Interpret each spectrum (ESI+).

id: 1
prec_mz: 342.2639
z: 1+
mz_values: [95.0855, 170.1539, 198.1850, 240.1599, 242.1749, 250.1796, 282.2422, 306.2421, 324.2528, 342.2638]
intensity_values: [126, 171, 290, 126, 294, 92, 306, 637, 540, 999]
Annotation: Composition C19H36NO4+; not identified further. RT 3.9 min.
Peak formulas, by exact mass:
342.2638 C19H36NO4+ precursor
324.2528 C19H34NO3+ (H2O lost)
306.2421 C19H32NO2+ (2 H2O lost)
282.2422 C17H32NO2+ (C2H4O2 lost)
242.1749 C13H24NO3+
240.1599 C13H22NO3+
198.1850 C12H24NO+
170.1539 C10H20NO+
95.0855 C7H11+

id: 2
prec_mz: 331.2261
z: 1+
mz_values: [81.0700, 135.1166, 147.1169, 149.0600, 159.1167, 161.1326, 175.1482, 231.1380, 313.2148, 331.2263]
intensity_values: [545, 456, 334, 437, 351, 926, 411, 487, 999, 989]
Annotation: Composition C21H31O3+; not identified further. Likely class: Steroids and steroid derivatives. RT 4.2 min.
Peak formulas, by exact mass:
331.2263 C21H31O3+ precursor
313.2148 C21H29O2+ (H2O lost)
231.1380 C15H19O2+
175.1482 C13H19+
161.1326 C12H17+
159.1167 C12H15+
149.0600 C9H9O2+
147.1169 C11H15+
135.1166 C10H15+
81.0700 C6H9+

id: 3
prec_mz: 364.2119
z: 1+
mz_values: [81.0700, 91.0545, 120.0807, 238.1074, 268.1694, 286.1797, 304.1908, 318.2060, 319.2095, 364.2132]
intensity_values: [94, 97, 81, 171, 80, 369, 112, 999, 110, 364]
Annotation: Composition C20H30NO5+; not identified further. Likely class: Carboxylic acids and derivatives. RT 4.0 min.
Peak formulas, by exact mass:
364.2132 C20H30NO5+ precursor
318.2060 C19H28NO3+ (CH2O2 lost)
304.1908 C18H26NO3+ (C2H4O2 lost)
286.1797 C18H24NO2+ (C2H6O3 lost)
268.1694 C18H22NO+ (C2H8O4 lost)
238.1074 C12H16NO4+
120.0807 C8H10N+
91.0545 C7H7+
81.0700 C6H9+

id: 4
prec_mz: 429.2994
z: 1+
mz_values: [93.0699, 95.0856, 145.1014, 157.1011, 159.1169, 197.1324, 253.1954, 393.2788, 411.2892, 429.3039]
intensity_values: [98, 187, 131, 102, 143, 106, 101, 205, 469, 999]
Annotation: Level 3: related to the [M+H-2H2O]+ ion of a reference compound, CC(CCCC(CO)C(=O)O)C1CCC2C3C(O)CC4CC(O)CCC4(C)C3CC(O)C12C, with -H2 (-2.0157 Da). 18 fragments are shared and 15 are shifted. Ion formula C27H41O4+. The link is tentative. RT 4.4 min.
Peak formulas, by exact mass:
429.3039 C27H41O4+ precursor
411.2892 C27H39O3+ (H2O lost)
393.2788 C27H37O2+ (2 H2O lost)
253.1954 C19H25+
197.1324 C15H17+
159.1169 C12H15+
157.1011 C12H13+
145.1014 C11H13+
95.0856 C7H11+
93.0699 C7H9+

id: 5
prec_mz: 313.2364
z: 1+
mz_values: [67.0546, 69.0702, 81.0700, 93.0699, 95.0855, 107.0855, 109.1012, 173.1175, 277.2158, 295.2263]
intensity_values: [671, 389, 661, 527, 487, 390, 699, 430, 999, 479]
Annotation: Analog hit: FA 18:2;O3 | [M+H-H2O]+ | delta +2.0157 | +H2. 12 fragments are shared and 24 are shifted. That gives C18H33O4+. Most simply two more hydrogens (a reduced form), position undetermined. Treat the relationship as a lead only. RT 4.4 min.
Peak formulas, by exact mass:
295.2263 C18H31O3+ (H2O lost)
277.2158 C18H29O2+ (2 H2O lost)
109.1012 C8H13+
107.0855 C8H11+
95.0855 C7H11+
93.0699 C7H9+
81.0700 C6H9+
69.0702 C5H9+
67.0546 C5H7+

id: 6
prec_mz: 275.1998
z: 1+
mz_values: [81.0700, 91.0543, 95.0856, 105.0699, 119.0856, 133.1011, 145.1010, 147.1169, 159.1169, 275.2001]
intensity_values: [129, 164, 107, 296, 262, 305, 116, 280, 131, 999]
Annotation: Composition C18H27O2+; not identified further. Likely class: Fatty Acyls. RT 4.0 min.
Peak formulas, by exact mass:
275.2001 C18H27O2+ precursor
159.1169 C12H15+
147.1169 C11H15+
145.1010 C11H13+
133.1011 C10H13+
119.0856 C9H11+
105.0699 C8H9+
95.0856 C7H11+
91.0543 C7H7+
81.0700 C6H9+

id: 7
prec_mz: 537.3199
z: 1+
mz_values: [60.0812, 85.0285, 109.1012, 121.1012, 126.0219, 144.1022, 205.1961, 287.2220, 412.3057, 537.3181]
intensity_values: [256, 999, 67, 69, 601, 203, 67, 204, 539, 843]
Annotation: Ion C25H49N2O8S+, likely [M+H]+ of C25H48N2O8S; structure open. Likely class: Fatty Acyls. RT 4.4 min.
Structure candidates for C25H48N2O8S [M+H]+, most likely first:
C[N+](C)(C)CC(CC(=O)[O-])OC(=O)CCCCCCCCCCCCCCC(=O)NCCS(=O)(=O)O (in silico) (0.21)
not listed (0.79)
Peak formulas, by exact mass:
537.3181 C25H49N2O8S+ precursor
412.3057 C23H42NO5+
287.2220 C16H31O4+
205.1961 C15H25+
144.1022 C7H14NO2+
126.0219 C2H8NO3S+
121.1012 C9H13+
109.1012 C8H13+
85.0285 C4H5O2+
60.0812 C3H10N+

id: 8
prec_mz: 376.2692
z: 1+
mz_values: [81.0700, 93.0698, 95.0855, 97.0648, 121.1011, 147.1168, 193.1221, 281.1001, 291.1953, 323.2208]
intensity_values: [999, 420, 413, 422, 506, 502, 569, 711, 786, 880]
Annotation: Ion C19H38NO6+, likely [M+NH4]+ of C19H34O6; structure open. RT 4.1 min.
Peak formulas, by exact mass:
323.2208 C19H31O4+ (2 H2O + NH3 lost)
291.1953 C18H27O3+ (CH11NO3 lost)
193.1221 C12H17O2+
147.1168 C11H15+
121.1011 C9H13+
97.0648 C6H9O+
95.0855 C7H11+
93.0698 C7H9+
81.0700 C6H9+

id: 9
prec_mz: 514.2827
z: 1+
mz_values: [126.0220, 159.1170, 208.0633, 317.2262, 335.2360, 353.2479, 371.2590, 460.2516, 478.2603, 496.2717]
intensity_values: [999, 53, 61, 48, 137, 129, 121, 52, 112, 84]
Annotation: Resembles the [M+H-H2O]+ spectrum of taurohyocholic acid (CC(CCC(=O)NCCS(=O)(=O)O)C1CCC2C3C(O)C(O)C4CC(O)CCC4(C)C3CCC12C, m/z 498.2884); the precursor differs by +O. (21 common, 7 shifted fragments) That gives C26H44NO7S+. Likely change: an extra oxygen (hydroxylated or oxidized form). The link is tentative. RT 3.9 min.
Peak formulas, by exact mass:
496.2717 C26H42NO6S+ (H2O lost)
478.2603 C26H40NO5S+ (2 H2O lost)
371.2590 C24H35O3+
353.2479 C24H33O2+
335.2360 C24H31O+
208.0633 C7H14NO4S+
159.1170 C12H15+
126.0220 C2H8NO3S+

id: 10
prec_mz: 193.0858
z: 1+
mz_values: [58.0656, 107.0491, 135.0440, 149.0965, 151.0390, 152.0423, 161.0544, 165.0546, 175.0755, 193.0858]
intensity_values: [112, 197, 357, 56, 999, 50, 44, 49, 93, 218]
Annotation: Composition C11H13O3+; not identified further. RT 3.9 min.
Peak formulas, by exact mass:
193.0858 C11H13O3+ precursor
175.0755 C11H11O2+ (H2O lost)
165.0546 C9H9O3+ (C2H4 lost)
151.0390 C8H7O3+ (C3H6 lost)
149.0965 C10H13O+ (CO2 lost)
135.0440 C8H7O2+ (C3H6O lost)
107.0491 C7H7O+ (C4H6O2 lost)

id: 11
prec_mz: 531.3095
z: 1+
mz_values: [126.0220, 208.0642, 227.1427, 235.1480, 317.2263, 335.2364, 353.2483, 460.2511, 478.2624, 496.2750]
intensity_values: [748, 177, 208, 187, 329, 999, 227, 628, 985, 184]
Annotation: Ion C26H47N2O7S+, likely [M+NH4]+ of C26H43NO7S; structure open. Likely class: Steroids and steroid derivatives. RT 4.1 min.
Structure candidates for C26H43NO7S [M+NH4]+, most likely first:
7-oxo-taurodeoxycholate, CC(CCC(=O)NCCS(=O)(=O)O)C1CCC2C3C(=O)CC4CC(O)CCC4(C)C3CC(O)C12C (0.44)
not listed (0.56)
Peak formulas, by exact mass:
496.2750 C26H42NO6S+ (H2O + NH3 lost)
478.2624 C26H40NO5S+ (2 H2O + NH3 lost)
460.2511 C26H38NO4S+ (H9NO3 lost)
227.1427 C16H19O+
208.0642 C7H14NO4S+
126.0220 C2H8NO3S+

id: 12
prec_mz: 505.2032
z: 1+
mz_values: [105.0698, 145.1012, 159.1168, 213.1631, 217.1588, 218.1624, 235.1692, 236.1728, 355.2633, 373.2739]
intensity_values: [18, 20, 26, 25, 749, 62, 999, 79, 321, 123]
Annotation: No confident match or formula. RT 4.3 min.

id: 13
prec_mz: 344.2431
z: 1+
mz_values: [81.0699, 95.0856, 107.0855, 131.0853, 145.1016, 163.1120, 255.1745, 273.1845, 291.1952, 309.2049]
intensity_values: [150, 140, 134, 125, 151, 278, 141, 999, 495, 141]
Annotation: Ion C18H34NO5+, likely [M+NH4]+ of C18H30O5; structure open. RT 4.0 min.
Peak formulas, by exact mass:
309.2049 C18H29O4+ (H2O + NH3 lost)
291.1952 C18H27O3+ (2 H2O + NH3 lost)
273.1845 C18H25O2+ (H9NO3 lost)
255.1745 C18H23O+ (H11NO4 lost)
163.1120 C11H15O+
145.1016 C11H13+
131.0853 C10H11+
107.0855 C8H11+
95.0856 C7H11+
81.0699 C6H9+

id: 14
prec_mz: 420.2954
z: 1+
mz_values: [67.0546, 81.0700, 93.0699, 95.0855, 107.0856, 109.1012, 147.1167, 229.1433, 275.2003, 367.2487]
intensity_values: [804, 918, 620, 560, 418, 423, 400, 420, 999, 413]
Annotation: Ion C21H42NO7+, likely [M+NH4]+ of C21H38O7; structure open. RT 4.3 min.
Peak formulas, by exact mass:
367.2487 C21H35O5+ (2 H2O + NH3 lost)
275.2003 C18H27O2+
229.1433 C12H21O4+
147.1167 C11H15+
109.1012 C8H13+
107.0856 C8H11+
95.0855 C7H11+
93.0699 C7H9+
81.0700 C6H9+
67.0546 C5H7+

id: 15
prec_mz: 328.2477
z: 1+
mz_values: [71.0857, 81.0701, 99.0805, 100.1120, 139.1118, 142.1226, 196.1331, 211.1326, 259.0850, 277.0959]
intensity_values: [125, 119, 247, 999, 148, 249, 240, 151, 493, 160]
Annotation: Composition C18H34NO4+; not identified further. RT 4.1 min.
Peak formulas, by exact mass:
211.1326 C12H19O3+
196.1331 C11H18NO2+
142.1226 C8H16NO+
139.1118 C9H15O+
100.1120 C6H14N+
99.0805 C6H11O+
81.0701 C6H9+
71.0857 C5H11+

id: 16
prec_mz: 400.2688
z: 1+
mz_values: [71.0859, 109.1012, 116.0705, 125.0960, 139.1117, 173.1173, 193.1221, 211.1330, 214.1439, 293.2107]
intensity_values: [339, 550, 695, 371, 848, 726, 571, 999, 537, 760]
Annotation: Composition C21H38NO6+; not identified further. RT 4.2 min.
Peak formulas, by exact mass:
293.2107 C18H29O3+
214.1439 C11H20NO3+
211.1330 C12H19O3+
193.1221 C12H17O2+
173.1173 C9H17O3+
139.1117 C9H15O+
125.0960 C8H13O+
116.0705 C5H10NO2+
109.1012 C8H13+
71.0859 C5H11+

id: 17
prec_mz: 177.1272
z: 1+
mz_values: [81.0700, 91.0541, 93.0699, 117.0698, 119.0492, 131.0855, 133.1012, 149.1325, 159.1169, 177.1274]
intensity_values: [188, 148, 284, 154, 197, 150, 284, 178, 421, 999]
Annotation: Composition C12H17O+; not identified further. RT 4.4 min.
Peak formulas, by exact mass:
177.1274 C12H17O+ precursor
159.1169 C12H15+ (H2O lost)
149.1325 C11H17+ (CO lost)
133.1012 C10H13+ (C2H4O lost)
131.0855 C10H11+ (C2H6O lost)
119.0492 C8H7O+ (C4H10 lost)
117.0698 C9H9+ (C3H8O lost)
93.0699 C7H9+ (C5H8O lost)
91.0541 C7H7+ (C5H10O lost)
81.0700 C6H9+ (C6H8O lost)

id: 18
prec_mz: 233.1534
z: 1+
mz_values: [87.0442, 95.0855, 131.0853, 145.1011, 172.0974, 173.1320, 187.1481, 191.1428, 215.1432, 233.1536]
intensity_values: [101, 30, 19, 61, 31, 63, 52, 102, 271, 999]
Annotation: Composition C15H21O2+; not identified further. RT 4.3 min.
Peak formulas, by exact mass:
233.1536 C15H21O2+ precursor
215.1432 C15H19O+ (H2O lost)
191.1428 C13H19O+ (C2H2O lost)
187.1481 C14H19+ (CH2O2 lost)
173.1320 C13H17+ (C2H4O2 lost)
145.1011 C11H13+ (C4H8O2 lost)
131.0853 C10H11+
95.0855 C7H11+
87.0442 C4H7O2+

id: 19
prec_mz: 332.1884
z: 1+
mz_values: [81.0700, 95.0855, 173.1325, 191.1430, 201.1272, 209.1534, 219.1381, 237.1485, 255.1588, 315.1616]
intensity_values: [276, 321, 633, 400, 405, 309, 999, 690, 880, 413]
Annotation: Composition C16H30NO4S+; not identified further. RT 3.8 min.
Peak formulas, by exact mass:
315.1616 C16H27O4S+ (NH3 lost)
255.1588 C14H23O4+ (C2H7NS lost)
237.1485 C14H21O3+ (C2H9NOS lost)
219.1381 C14H19O2+
209.1534 C13H21O2+
201.1272 C14H17O+
191.1430 C13H19O+
173.1325 C13H17+
95.0855 C7H11+
81.0700 C6H9+

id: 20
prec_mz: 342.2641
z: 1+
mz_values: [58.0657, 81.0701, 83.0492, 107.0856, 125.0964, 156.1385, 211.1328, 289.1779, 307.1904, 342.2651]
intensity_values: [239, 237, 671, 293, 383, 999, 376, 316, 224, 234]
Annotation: Ion formula probably C19H36NO4+. RT 4.3 min.
Peak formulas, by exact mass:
342.2651 C19H36NO4+ precursor
211.1328 C12H19O3+
156.1385 C9H18NO+
125.0964 C8H13O+
107.0856 C8H11+
83.0492 C5H7O+
81.0701 C6H9+
58.0657 C3H8N+

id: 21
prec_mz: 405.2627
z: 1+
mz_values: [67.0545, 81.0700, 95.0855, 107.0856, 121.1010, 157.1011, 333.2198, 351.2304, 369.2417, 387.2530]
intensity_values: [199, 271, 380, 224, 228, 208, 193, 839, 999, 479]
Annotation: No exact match. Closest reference: cholic acid, CC(CCC(=O)O)C1CCC2C3C(O)CC4CC(O)CCC4(C)C3CC(O)C12C ([M+H-H2O]+ 391.2843), shifted by +13.9793 (+O -H2). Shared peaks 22, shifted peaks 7. That gives C24H37O5+. The formula is firmer than the structure. RT 4.1 min.
Peak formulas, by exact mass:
387.2530 C24H35O4+ (H2O lost)
369.2417 C24H33O3+ (2 H2O lost)
351.2304 C24H31O2+ (3 H2O lost)
157.1011 C12H13+
121.1010 C9H13+
107.0856 C8H11+
95.0855 C7H11+
81.0700 C6H9+
67.0545 C5H7+

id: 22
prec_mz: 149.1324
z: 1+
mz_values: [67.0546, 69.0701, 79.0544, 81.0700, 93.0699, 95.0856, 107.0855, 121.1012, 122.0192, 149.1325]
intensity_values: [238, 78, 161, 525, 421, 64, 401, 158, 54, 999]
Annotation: Composition C11H17+; not identified further. RT 4.4 min.
Peak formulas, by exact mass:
149.1325 C11H17+ precursor
121.1012 C9H13+ (C2H4 lost)
107.0855 C8H11+ (C3H6 lost)
95.0856 C7H11+ (C4H6 lost)
93.0699 C7H9+ (C4H8 lost)
81.0700 C6H9+ (C5H8 lost)
79.0544 C6H7+ (C5H10 lost)
69.0701 C5H9+ (C6H8 lost)
67.0546 C5H7+ (C6H10 lost)

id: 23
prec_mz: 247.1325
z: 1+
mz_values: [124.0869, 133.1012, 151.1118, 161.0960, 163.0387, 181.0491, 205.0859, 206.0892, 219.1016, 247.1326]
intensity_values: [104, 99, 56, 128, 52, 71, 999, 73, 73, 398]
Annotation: Composition C15H19O3+; not identified further. RT 3.9 min.
Peak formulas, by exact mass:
247.1326 C15H19O3+ precursor
219.1016 C13H15O3+ (C2H4 lost)
205.0859 C12H13O3+ (C3H6 lost)
163.0387 C9H7O3+ (C6H12 lost)
161.0960 C11H13O+ (C4H6O2 lost)
151.1118 C10H15O+ (C5H4O2 lost)
133.1012 C10H13+

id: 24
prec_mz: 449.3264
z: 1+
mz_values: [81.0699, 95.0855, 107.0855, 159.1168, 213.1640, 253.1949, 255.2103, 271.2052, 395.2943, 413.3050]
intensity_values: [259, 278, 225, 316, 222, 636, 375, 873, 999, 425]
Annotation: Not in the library, but it fragments like Latimerol (CC(CCCC(CO)CO)C1CCC2C3C(O)CC4CC(O)CCC4(C)C3CC(O)C12C) offset by -4.0313 = -H4. 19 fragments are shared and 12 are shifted. Ion C27H45O5+, neutral C27H44O5. The link is tentative. RT 4.0 min.
Peak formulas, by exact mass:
413.3050 C27H41O3+ (2 H2O lost)
395.2943 C27H39O2+ (3 H2O lost)
271.2052 C19H27O+
255.2103 C19H27+
213.1640 C16H21+
159.1168 C12H15+
107.0855 C8H11+
95.0855 C7H11+

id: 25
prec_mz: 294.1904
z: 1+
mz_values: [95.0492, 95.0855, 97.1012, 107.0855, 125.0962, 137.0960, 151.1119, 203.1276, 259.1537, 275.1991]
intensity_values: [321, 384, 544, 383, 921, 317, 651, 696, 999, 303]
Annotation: Composition C13H28NO6+; not identified further. RT 3.9 min.
Peak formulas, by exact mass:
259.1537 C13H23O5+ (H2O + NH3 lost)
203.1276 C10H19O4+ (C3H9NO2 lost)
151.1119 C10H15O+
137.0960 C9H13O+
125.0962 C8H13O+
107.0855 C8H11+
97.1012 C7H13+
95.0855 C7H11+
95.0492 C6H7O+

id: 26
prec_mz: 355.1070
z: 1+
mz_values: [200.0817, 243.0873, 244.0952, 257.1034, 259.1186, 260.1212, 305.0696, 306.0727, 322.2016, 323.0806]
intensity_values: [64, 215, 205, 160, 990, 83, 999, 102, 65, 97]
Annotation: Ion C14H19N4O5S+, likely [M+H]+ of C14H18N4O5S; structure open. RT 4.1 min.
Peak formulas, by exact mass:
323.0806 C13H15N4O4S+ (CH4O lost)
305.0696 C13H13N4O3S+ (CH6O2 lost)
259.1186 C13H15N4O2+ (CH4O3S lost)
257.1034 C13H13N4O2+ (CH6O3S lost)
244.0952 C12H12N4O2+•
243.0873 C12H11N4O2+
200.0817 C11H10N3O+

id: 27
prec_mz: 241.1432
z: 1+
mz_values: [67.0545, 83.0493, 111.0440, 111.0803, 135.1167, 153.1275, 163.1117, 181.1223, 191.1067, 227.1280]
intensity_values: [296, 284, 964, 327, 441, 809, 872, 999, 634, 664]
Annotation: Ion C13H21O4+, likely [M+H]+ of C13H20O4; structure open. RT 4.3 min.
Structure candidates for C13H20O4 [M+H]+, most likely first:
methyl 7-(3-hydroxy-5-oxocyclopenten-1-yl)heptanoate, COC(=O)CCCCCCC1=CC(O)CC1=O (0.09)
methyl 7-(2,5-dioxocyclopentyl)heptanoate, COC(=O)CCCCCCC1C(=O)CCC1=O (0.09)
methyl 7-(2-methyl-5-oxo-2H-furan-4-yl)heptanoate, COC(=O)CCCCCCC1=CC(C)OC1=O (0.04)
methyl 7-(4-hydroxy-5-oxocyclopenten-1-yl)heptanoate, COC(=O)CCCCCCC1=CCC(O)C1=O (0.04)
not listed (0.74)
Peak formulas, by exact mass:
227.1280 C12H19O4+ (CH2 lost)
191.1067 C12H15O2+ (CH6O2 lost)
181.1223 C11H17O2+ (C2H4O2 lost)
163.1117 C11H15O+ (C2H6O3 lost)
153.1275 C10H17O+ (C3H4O3 lost)
135.1167 C10H15+
111.0803 C7H11O+
111.0440 C6H7O2+
83.0493 C5H7O+
67.0545 C5H7+

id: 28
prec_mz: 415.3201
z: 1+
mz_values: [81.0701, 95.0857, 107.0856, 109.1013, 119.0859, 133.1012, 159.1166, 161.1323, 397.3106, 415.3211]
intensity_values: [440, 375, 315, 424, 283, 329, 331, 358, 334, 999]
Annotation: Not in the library, but it fragments like 7-Oxocholesterol (CC(C)CCCC(C)C1CCC2C3C(=O)C=C4CC(O)CCC4(C)C3CCC12C) offset by +13.9793 = +O -H2. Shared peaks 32, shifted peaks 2. Formula C27H42O3, [M+H]+. Treat the relationship as a lead only. RT 4.3 min.
Peak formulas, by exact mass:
415.3211 C27H43O3+ precursor
397.3106 C27H41O2+ (H2O lost)
159.1166 C12H15+
133.1012 C10H13+
119.0859 C9H11+
109.1013 C8H13+
107.0856 C8H11+
95.0857 C7H11+
81.0701 C6H9+

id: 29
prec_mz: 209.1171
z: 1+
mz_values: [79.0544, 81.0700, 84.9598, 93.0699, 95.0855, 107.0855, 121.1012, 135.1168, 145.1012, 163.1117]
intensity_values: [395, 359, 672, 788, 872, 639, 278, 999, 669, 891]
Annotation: Composition C12H17O3+; not identified further. RT 3.9 min.
Peak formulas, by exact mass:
163.1117 C11H15O+ (CH2O2 lost)
145.1012 C11H13+ (CH2O2 + H2O lost)
135.1168 C10H15+ (C2H2O3 lost)
121.1012 C9H13+ (C3H4O3 lost)
107.0855 C8H11+
95.0855 C7H11+
93.0699 C7H9+
81.0700 C6H9+
79.0544 C6H7+

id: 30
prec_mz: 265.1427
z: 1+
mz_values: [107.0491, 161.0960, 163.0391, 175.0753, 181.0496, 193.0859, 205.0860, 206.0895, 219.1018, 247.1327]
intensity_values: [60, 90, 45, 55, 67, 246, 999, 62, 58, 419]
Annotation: Composition C15H21O4+; not identified further. RT 3.9 min.
Peak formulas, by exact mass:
247.1327 C15H19O3+ (H2O lost)
219.1018 C13H15O3+ (C2H6O lost)
205.0860 C12H13O3+ (C3H8O lost)
193.0859 C11H13O3+ (C4H8O lost)
181.0496 C9H9O4+ (C6H12 lost)
175.0753 C11H11O2+ (C4H10O2 lost)
163.0391 C9H7O3+
161.0960 C11H13O+
107.0491 C7H7O+

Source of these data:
Species: Mus musculus
Mass spectrometer: Q Exactive
Preparation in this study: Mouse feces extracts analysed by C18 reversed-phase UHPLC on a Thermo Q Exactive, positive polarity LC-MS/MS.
This injection: medium: high-fat diet; material: feces
Dataset: SEED - Fpr1
